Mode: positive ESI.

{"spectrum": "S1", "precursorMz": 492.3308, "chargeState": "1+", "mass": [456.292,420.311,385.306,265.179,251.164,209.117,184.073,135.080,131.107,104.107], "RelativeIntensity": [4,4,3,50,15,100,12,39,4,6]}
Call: Ion formula C28H46NO6+; adduct and structure open. Likely class: Benzene and substituted derivatives. Elutes at 14.2 min.
Assigned peaks: 135.080 C9H11O+; 184.073 C9H12O4+•; 209.117 C12H17O3+; 251.164 C15H23O3+; 265.179 C16H25O3+

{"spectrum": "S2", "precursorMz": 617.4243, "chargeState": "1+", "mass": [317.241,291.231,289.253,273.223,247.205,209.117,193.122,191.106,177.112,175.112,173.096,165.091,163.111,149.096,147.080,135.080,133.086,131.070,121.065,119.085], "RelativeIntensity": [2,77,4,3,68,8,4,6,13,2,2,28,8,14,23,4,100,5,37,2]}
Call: C33H60O10, [M+H]+: Nonoxynol-9 or an isomer (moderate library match). CCCCCCCCCc1ccc(OCCOCCOCCOCCOCCOCCOCCOCCOCCO)cc1. (Benzenoids > Phenol ethers). Elutes at 14.6 min.
Assigned peaks: 121.065 C8H9O+; 133.086 C6H13O3+; 147.080 C10H11O+; 149.096 C10H13O+; 165.091 C10H13O2+; 177.112 C8H17O4+; 247.205 C17H27O+; 291.231 C19H31O2+

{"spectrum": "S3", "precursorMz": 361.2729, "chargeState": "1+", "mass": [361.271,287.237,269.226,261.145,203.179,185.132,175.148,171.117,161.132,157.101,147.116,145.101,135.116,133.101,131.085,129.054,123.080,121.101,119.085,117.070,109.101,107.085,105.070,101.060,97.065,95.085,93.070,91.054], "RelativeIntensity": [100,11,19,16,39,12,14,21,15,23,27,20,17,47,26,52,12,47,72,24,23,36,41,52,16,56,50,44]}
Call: [M+H]+ of C23H36O3. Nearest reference: *OCC1CO1 with * = one 20:4 acyl chain; the fit is partial. Elutes at 15.8 min.
Assigned peaks: 91.054 C7H7+; 93.070 C7H9+; 95.085 C7H11+; 97.065 C6H9O+; 105.070 C8H9+; 107.085 C8H11+; 109.101 C8H13+; 117.070 C9H9+; 119.085 C9H11+; 121.101 C9H13+; 123.080 C8H11O+; 129.054 C6H9O3+; 131.085 C10H11+; 133.101 C10H13+; 135.116 C10H15+; 145.101 C11H13+; 147.116 C11H15+; 157.101 C12H13+; 161.132 C12H17+; 171.117 C13H15+; 175.148 C13H19+; 185.132 C14H17+; 203.179 C15H23+; 269.226 C20H29+; 361.271 C23H37O3+ (precursor)

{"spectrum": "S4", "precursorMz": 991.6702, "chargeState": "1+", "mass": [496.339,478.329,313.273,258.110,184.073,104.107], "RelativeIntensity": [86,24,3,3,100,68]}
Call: Ion formula C48H101N2O14P2+; adduct and structure open. Likely class: Glycerophospholipids. Elutes at 17.7 min.
Assigned peaks: 104.107 C5H14NO+; 184.073 C5H15NO4P+

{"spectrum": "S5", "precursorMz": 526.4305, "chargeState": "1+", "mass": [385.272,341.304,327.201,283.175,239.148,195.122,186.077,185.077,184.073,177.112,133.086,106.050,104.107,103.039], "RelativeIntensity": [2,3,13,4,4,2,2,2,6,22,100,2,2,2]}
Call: Likely formula C27H56O8 ([M+NH4]+, ion C27H60NO8+). Likely class: Organooxygen compounds. Elutes at 18.2 min.
Possible structures for C27H56O8 [M+NH4]+ (probability): CCCCCCCCCCCCCOCCOCCOCCOCCOCCOCCOCCO (0.17); CCCCCCCCCCCC(C)OCCOCCOCCOCCOCCOCCOCCO (in silico) (0.09); something else (0.74)
Assigned peaks: 239.148 C10H23O6+; 283.175 C12H27O7+; 327.201 C14H31O8+

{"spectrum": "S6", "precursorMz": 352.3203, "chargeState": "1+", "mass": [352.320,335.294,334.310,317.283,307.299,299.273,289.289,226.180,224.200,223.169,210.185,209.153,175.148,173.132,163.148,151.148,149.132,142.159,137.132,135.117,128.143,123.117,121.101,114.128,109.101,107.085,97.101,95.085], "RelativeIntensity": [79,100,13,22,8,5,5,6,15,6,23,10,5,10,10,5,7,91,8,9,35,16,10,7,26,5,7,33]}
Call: Ion formula C22H42NO2+; adduct and structure open. Elutes at 18.3 min.
Assigned peaks: 95.085 C7H11+; 97.101 C7H13+; 107.085 C8H11+; 109.101 C8H13+; 114.128 C7H16N+; 121.101 C9H13+; 123.117 C9H15+; 128.143 C8H18N+; 135.117 C10H15+; 137.132 C10H17+; 142.159 C9H20N+; 149.132 C11H17+; 151.148 C11H19+; 163.148 C12H19+; 173.132 C13H17+; 175.148 C13H19+; 209.153 C13H21O2+; 210.185 C13H24NO+; 223.169 C14H23O2+; 224.200 C14H26NO+; 226.180 C13H24NO2+; 289.289 C21H37+; 299.273 C22H35+; 307.299 C21H39O+; 317.283 C22H37O+; 334.310 C22H40NO+; 335.294 C22H39O2+; 352.320 C22H42NO2+ (precursor)

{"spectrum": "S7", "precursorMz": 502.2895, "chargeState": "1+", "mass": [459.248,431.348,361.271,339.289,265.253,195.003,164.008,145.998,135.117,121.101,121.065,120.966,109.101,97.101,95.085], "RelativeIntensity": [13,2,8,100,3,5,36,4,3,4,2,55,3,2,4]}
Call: Likely formula C23H46NO7P ([M+Na]+, ion C23H46NNaO7P+). Elutes at 18.3 min.
Assigned peaks: 164.008 C2H8NNaO4P+; 195.003 C3H9NaO6P+; 339.289 C21H39O3+; 361.271 C21H38NaO3+; 459.248 C21H41NaO7P+

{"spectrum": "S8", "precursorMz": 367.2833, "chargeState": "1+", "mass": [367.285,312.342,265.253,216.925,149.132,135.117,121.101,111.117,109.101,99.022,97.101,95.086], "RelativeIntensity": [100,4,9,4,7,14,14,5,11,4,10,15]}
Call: Ion formula C22H39O4+; adduct and structure open. Elutes at 18.7 min.
Assigned peaks: 95.086 C7H11+; 97.101 C7H13+; 109.101 C8H13+; 111.117 C8H15+; 121.101 C9H13+; 135.117 C10H15+; 149.132 C11H17+; 265.253 C18H33O+; 367.285 C22H39O4+ (precursor)

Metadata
Source: Homo sapiens
Acquired on: LTQ Orbitrap Velos
Preparation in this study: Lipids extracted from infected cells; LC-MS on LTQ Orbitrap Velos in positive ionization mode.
Study design: Lipidomics of human 2B4 cells mock-infected or infected with icSARS-CoV or the icSARS-CoV delta ORF6 mutant at MOI 5. Cells were harvested over a time course from 0 to 72 h post-infection, with replicates per group.
Time: 0 h post-infection
Material: cells
Treatment: mock infection
Strain: 2B4
Dose: MOI 5
Method: lipidomics, positive ionization, LTQ Orbitrap Velos
Dataset: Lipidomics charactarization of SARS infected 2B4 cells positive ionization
